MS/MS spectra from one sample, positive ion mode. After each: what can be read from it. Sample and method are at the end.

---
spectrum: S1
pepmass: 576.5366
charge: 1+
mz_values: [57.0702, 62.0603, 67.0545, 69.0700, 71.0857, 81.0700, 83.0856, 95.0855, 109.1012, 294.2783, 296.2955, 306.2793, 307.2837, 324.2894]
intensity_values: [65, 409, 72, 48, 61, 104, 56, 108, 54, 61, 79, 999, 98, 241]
Formula only (level 4): ion C37H70NO3+; adduct uncertain. Retention 11.7 min.
Fragment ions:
324.2894 C20H38NO2+
306.2793 C20H36NO+
296.2955 C19H38NO+
294.2783 C19H36NO+
109.1012 C8H13+
95.0855 C7H11+
83.0856 C6H11+
81.0700 C6H9+
71.0857 C5H11+
69.0700 C5H9+
67.0545 C5H7+
62.0603 C2H8NO+
57.0702 C4H9+

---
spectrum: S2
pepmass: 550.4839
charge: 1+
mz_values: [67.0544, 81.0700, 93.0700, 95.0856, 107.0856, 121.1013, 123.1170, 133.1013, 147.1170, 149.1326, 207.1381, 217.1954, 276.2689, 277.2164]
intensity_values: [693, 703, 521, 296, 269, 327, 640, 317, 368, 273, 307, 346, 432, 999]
Ion formula C34H64NO4+; adduct and structure open. Estimated probability 0.99. Retention 10.6 min.
Fragment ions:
277.2164 C18H29O2+
276.2689 C19H34N+
217.1954 C16H25+
207.1381 C13H19O2+
149.1326 C11H17+
147.1170 C11H15+
133.1013 C10H13+
123.1170 C9H15+
107.0856 C8H11+
95.0856 C7H11+
93.0700 C7H9+
81.0700 C6H9+
67.0544 C5H7+

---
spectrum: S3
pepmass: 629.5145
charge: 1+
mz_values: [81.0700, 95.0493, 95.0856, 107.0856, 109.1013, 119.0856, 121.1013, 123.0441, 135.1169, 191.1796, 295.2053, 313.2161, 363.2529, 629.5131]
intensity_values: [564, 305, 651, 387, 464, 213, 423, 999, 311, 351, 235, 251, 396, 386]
Ion formula C40H69O5+; adduct and structure open. Estimated probability 0.93. Retention 11.7 min.
Fragment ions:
629.5131 C40H69O5+ precursor
363.2529 C22H35O4+
313.2161 C21H29O2+
295.2053 C21H27O+
191.1796 C14H23+
135.1169 C10H15+
123.0441 C7H7O2+
119.0856 C9H11+
109.1013 C8H13+
107.0856 C8H11+
95.0856 C7H11+
95.0493 C6H7O+
81.0700 C6H9+

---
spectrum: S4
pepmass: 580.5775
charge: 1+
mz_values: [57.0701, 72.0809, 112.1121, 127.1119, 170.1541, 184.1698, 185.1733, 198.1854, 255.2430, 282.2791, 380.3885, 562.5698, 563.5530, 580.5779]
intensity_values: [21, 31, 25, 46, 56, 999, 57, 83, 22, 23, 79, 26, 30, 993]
Likely formula C36H73N3O2 ([M+H]+, ion C36H74N3O2+). Estimated probability 0.86. Retention 12.1 min.
Fragment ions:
580.5779 C36H74N3O2+ precursor
380.3885 C25H50NO+
198.1854 C12H24NO+
184.1698 C11H22NO+
170.1541 C10H20NO+
127.1119 C8H15O+

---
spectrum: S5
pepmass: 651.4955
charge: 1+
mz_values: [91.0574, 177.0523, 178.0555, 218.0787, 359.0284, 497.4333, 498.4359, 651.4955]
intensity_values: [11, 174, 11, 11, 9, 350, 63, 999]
Ion formula C40H68NaO5+; adduct and structure open. This ion alone may not settle the call. Estimated probability 0.91. Retention 11.7 min.
Fragment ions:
651.4955 C40H68NaO5+ precursor
497.4333 C32H58NaO2+ loss of C8H10O3
177.0523 C8H10NaO3+

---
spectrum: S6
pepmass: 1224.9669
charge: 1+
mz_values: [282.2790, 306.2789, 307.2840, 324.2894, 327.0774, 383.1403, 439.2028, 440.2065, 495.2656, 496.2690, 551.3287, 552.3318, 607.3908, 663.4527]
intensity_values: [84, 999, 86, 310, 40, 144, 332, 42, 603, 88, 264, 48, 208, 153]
No annotation. Retention 11.3 min.

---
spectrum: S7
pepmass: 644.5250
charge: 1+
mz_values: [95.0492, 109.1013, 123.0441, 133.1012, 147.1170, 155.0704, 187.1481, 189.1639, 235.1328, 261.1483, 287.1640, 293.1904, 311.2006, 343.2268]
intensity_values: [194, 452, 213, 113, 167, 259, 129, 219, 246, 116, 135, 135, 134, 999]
Likely formula C40H66O5 ([M+NH4]+, ion C40H70NO5+). Estimated probability 0.97. Retention 10.6 min.
Fragment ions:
343.2268 C22H31O3+
311.2006 C21H27O2+
293.1904 C21H25O+
287.1640 C18H23O3+
261.1483 C16H21O3+
235.1328 C14H19O3+
189.1639 C14H21+
187.1481 C14H19+
155.0704 C8H11O3+
147.1170 C11H15+
133.1012 C10H13+
123.0441 C7H7O2+
109.1013 C8H13+
95.0492 C6H7O+

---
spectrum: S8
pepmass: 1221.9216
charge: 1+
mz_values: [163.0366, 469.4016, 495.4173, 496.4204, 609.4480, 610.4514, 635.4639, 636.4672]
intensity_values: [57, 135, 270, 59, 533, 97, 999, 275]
No confident match or formula. Retention 10.8 min.

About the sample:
Organism: Alternaria
MS platform: Q Exactive
Study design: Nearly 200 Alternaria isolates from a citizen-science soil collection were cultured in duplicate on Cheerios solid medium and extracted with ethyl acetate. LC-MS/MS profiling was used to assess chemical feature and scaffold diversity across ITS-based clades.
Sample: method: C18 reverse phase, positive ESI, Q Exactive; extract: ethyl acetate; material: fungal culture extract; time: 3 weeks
Study: Chemical and Genetic Fungal Diversity
Tags: LCMS, ALTERNARIA
